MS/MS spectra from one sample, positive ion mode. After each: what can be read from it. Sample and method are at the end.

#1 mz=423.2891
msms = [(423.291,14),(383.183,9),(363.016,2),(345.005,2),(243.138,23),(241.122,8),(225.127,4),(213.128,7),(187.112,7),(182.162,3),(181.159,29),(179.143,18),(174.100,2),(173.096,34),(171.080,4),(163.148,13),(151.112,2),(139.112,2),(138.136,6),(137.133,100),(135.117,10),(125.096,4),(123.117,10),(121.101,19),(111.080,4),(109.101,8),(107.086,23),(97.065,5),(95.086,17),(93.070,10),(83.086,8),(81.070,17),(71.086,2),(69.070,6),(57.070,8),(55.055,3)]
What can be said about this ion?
Best ion formula, uncertain: C28H39O3+. Retention 324 s.
Annotated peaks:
  57.070 C4H9+
  69.070 C5H9+
  81.070 C6H9+
  83.086 C6H11+
  93.070 C7H9+
  95.086 C7H11+
  97.065 C6H9O+
  107.086 C8H11+
  109.101 C8H13+
  111.080 C7H11O+
  123.117 C9H15+
  125.096 C8H13O+
  135.117 C10H15+
  137.133 C10H17+
  163.148 C12H19+
  173.096 C12H13O+
  179.143 C12H19O+
  181.159 C12H21O+
  187.112 C13H15O+
  213.128 C15H17O+
  241.122 C16H17O2+
  243.138 C16H19O2+
  423.291 C28H39O3+ precursor

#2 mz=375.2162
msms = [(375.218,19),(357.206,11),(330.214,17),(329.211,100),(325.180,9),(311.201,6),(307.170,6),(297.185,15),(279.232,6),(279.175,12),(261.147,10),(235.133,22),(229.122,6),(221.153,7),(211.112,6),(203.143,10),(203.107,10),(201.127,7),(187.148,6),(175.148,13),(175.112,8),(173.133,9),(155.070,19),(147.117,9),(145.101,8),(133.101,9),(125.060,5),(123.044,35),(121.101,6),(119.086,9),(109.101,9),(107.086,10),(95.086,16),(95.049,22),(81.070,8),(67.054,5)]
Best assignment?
Ion formula C22H31O5+; adduct and structure open. Retention 325 s.
Annotated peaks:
  67.054 C5H7+
  81.070 C6H9+
  95.049 C6H7O+
  95.086 C7H11+
  107.086 C8H11+
  109.101 C8H13+
  119.086 C9H11+
  123.044 C7H7O2+
  125.060 C7H9O2+
  133.101 C10H13+
  145.101 C11H13+
  147.117 C11H15+
  155.070 C8H11O3+
  173.133 C13H17+
  175.112 C12H15O+
  175.148 C13H19+
  187.148 C14H19+
  201.127 C14H17O+
  203.107 C13H15O2+
  203.143 C14H19O+
  211.112 C15H15O+
  221.153 C14H21O2+
  229.122 C15H17O2+
  235.133 C14H19O3+
  279.175 C20H23O+ (C2H8O4 lost)
  297.185 C20H25O2+ (C2H6O3 lost)
  307.170 C21H23O2+ (CH8O3 lost)
  311.201 C21H27O2+ (CH2O2 + H2O lost)
  325.180 C21H25O3+ (CH6O2 lost)
  329.211 C21H29O3+ (CH2O2 lost)
  357.206 C22H29O4+ (H2O lost)
  375.218 C22H31O5+ precursor

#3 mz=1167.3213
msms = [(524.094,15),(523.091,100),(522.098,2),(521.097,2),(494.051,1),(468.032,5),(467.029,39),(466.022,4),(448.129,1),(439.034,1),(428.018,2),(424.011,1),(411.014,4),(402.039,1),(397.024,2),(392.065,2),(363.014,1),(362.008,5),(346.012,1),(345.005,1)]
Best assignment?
No confident match or formula. Retention 325 s.

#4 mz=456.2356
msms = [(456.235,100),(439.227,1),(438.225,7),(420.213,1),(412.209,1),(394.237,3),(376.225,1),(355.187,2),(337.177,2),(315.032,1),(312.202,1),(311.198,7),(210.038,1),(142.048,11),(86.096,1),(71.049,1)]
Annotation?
Likely formula C24H35NO6 ([M+Na]+, ion C24H35NNaO6+). Retention 325 s.
Annotated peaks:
  71.049 C4H7O+
  86.096 C5H12N+
  142.048 C4H9NNaO3+
  210.038 C7H9NNaO5+
  311.198 C19H28NaO2+
  337.177 C20H26NaO3+
  355.187 C20H28NaO4+
  376.225 C23H31NNaO2+ (CH4O4 lost)
  394.237 C23H33NNaO3+ (CH2O3 lost)
  412.209 C22H31NNaO5+ (C2H4O lost)
  438.225 C24H33NNaO5+ (H2O lost)
  456.235 C24H35NNaO6+ precursor

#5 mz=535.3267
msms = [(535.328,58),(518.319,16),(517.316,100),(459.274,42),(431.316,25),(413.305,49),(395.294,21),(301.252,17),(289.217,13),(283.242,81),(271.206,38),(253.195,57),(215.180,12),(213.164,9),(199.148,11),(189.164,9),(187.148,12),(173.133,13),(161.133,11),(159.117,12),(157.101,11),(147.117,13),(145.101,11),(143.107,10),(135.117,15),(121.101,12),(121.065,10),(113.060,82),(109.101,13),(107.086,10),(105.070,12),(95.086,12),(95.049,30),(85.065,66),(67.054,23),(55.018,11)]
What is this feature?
Ion formula C30H47O8+; adduct and structure open. Retention 325 s.
Annotated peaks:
  55.018 C3H3O+
  67.054 C5H7+
  85.065 C5H9O+
  95.049 C6H7O+
  95.086 C7H11+
  105.070 C8H9+
  107.086 C8H11+
  109.101 C8H13+
  113.060 C6H9O2+
  121.065 C8H9O+
  135.117 C10H15+
  143.107 C8H15O2+
  145.101 C11H13+
  147.117 C11H15+
  157.101 C12H13+
  159.117 C12H15+
  161.133 C12H17+
  173.133 C13H17+
  187.148 C14H19+
  189.164 C14H21+
  199.148 C15H19+
  213.164 C16H21+
  215.180 C16H23+
  253.195 C19H25+
  271.206 C19H27O+
  283.242 C21H31+
  289.217 C19H29O2+
  301.252 C21H33O+
  395.294 C27H39O2+
  413.305 C27H41O3+
  431.316 C27H43O4+
  459.274 C27H39O6+ (C3H8O2 lost)
  517.316 C30H45O7+ (H2O lost)
  535.328 C30H47O8+ precursor

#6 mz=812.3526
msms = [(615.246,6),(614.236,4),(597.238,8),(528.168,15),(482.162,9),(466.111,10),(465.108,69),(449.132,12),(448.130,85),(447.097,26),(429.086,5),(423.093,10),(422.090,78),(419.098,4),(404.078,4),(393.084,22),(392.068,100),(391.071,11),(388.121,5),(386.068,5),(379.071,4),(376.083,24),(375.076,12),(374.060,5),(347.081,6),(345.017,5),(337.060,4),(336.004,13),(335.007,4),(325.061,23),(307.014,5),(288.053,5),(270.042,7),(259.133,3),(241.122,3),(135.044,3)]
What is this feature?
No annotation. Retention 325 s.

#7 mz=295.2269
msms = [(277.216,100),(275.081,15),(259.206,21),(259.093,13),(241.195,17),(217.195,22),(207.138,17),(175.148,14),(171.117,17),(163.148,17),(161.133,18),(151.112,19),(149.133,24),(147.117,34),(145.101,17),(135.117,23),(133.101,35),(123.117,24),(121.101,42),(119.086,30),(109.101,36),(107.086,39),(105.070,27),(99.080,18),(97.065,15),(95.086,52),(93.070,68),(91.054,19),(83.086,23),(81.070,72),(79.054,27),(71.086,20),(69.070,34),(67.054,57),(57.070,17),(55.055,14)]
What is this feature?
Ion formula C18H31O3+; adduct and structure open. Retention 326 s.
Annotated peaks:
  55.055 C4H7+
  57.070 C4H9+
  67.054 C5H7+
  69.070 C5H9+
  71.086 C5H11+
  79.054 C6H7+
  81.070 C6H9+
  83.086 C6H11+
  91.054 C7H7+
  93.070 C7H9+
  95.086 C7H11+
  97.065 C6H9O+
  99.080 C6H11O+
  105.070 C8H9+
  107.086 C8H11+
  109.101 C8H13+
  119.086 C9H11+
  123.117 C9H15+
  133.101 C10H13+
  135.117 C10H15+
  145.101 C11H13+
  147.117 C11H15+
  149.133 C11H17+
  151.112 C10H15O+
  161.133 C12H17+
  163.148 C12H19+
  175.148 C13H19+
  207.138 C13H19O2+ (C5H12O lost)
  217.195 C16H25+ (C2H6O3 lost)
  241.195 C18H25+ (3 H2O lost)
  259.206 C18H27O+ (2 H2O lost)
  277.216 C18H29O2+ (H2O lost)

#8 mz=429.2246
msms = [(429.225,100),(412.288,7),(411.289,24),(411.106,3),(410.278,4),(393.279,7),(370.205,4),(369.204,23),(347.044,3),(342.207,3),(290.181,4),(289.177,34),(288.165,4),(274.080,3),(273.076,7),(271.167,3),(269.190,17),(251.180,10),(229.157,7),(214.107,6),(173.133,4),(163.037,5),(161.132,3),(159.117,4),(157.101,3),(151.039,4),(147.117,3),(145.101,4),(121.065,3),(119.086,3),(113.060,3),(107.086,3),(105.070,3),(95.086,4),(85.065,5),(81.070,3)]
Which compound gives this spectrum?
Likely formula C23H34O6 ([M+Na]+, ion C23H34NaO6+). Retention 326 s.
Annotated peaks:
  81.070 C6H9+
  85.065 C5H9O+
  95.086 C7H11+
  105.070 C8H9+
  107.086 C8H11+
  113.060 C6H9O2+
  119.086 C9H11+
  121.065 C8H9O+
  145.101 C11H13+
  147.117 C11H15+
  151.039 C8H7O3+
  157.101 C12H13+
  159.117 C12H15+
  161.132 C12H17+
  163.037 C7H8NaO3+
  173.133 C13H17+
  229.157 C14H22NaO+
  251.180 C19H23+
  269.190 C19H25O+
  271.167 C16H24NaO2+
  289.177 C16H26NaO3+
  369.204 C21H30NaO4+ (C2H4O2 lost)
  429.225 C23H34NaO6+ precursor

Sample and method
Source: Alternaria
Acquired on: Q Exactive
Study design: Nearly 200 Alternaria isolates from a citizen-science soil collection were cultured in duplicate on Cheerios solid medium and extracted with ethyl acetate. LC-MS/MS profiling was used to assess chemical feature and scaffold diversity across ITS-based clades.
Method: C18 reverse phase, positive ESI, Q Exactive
Extract: ethyl acetate
Material: fungal culture extract
Time: 3 weeks
Project: Chemical and Genetic Fungal Diversity
Tags: LCMS, ALTERNARIA
